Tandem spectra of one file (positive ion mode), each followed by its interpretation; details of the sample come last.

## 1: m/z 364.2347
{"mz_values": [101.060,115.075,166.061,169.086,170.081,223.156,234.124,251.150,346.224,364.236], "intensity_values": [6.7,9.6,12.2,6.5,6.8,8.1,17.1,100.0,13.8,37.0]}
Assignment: Ion formula probably C18H30N5O3+. Elutes at 3.3 min.

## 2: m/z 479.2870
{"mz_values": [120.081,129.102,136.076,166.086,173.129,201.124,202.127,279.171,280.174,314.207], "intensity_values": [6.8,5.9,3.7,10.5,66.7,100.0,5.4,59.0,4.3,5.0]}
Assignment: Ion C24H39N4O6+, likely [M+H]+ of C24H38N4O6; structure open. Elutes at 3.2 min.

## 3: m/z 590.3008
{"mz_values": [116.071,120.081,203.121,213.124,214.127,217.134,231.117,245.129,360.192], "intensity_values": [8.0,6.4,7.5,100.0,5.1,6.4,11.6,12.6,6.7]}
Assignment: Ion C29H44N5O6S+, likely [M+H]+ of C29H43N5O6S; structure open. Elutes at 3.5 min.
Candidates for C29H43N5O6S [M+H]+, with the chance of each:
- 0.20 CSCCC(NC(=O)C(N)C(C)C)C(=O)NC(Cc1ccccc1)C(=O)N1CCCC1C(=O)N1CCCC1C(=O)O (in silico)
- 0.80 other

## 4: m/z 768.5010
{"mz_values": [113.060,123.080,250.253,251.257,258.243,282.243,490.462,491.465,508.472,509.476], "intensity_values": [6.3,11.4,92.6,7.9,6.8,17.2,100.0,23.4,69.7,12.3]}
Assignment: Ion C38H75NO12P+, likely [M+H]+ of C38H74NO12P; structure open. Elutes at 7.5 min.

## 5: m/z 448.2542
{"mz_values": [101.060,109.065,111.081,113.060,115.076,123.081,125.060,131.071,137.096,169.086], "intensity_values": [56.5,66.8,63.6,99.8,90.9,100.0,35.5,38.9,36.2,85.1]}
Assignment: Ion C21H38NO9+, likely [M+NH4]+ of C21H34O9; structure open. Elutes at 6.0 min.

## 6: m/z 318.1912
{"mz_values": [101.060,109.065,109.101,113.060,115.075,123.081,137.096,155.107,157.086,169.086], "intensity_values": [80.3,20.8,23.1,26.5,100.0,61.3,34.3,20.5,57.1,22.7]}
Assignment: The ion is C15H28NO6+. Elutes at 3.9 min.

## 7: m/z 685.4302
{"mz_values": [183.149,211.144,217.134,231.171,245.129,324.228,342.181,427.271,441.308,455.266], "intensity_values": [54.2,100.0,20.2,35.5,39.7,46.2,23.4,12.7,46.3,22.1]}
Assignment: Ion C36H57N6O7+, likely [M+H]+ of C36H56N6O7; structure open. Elutes at 4.2 min.
Candidates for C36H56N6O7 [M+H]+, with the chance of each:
- 0.30 CCC(C)C(NC(=O)C(NC(=O)C1CCCN1C(=O)C(Cc1ccccc1)NC(=O)C1CCCN1)C(C)CC)C(=O)NC(C(=O)O)C(C)C
- 0.70 other

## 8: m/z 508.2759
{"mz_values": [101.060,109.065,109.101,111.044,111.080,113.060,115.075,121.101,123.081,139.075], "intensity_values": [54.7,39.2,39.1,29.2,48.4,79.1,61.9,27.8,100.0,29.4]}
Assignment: Ion C23H42NO11+, likely [M+NH4]+ of C23H38O11; structure open. Elutes at 6.8 min.

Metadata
Organism or sample type: Paenibacillus sp. OV031
Instrument: Q Exactive
Sample: material: culture supernatant; method: C18 reverse phase, positive mode, Q Exactive; medium: R2A; extract: methanol-water (1:1); strain: Paenibacillus sp. OV031
Title: Populus trees 153 microbial isolates
Accession: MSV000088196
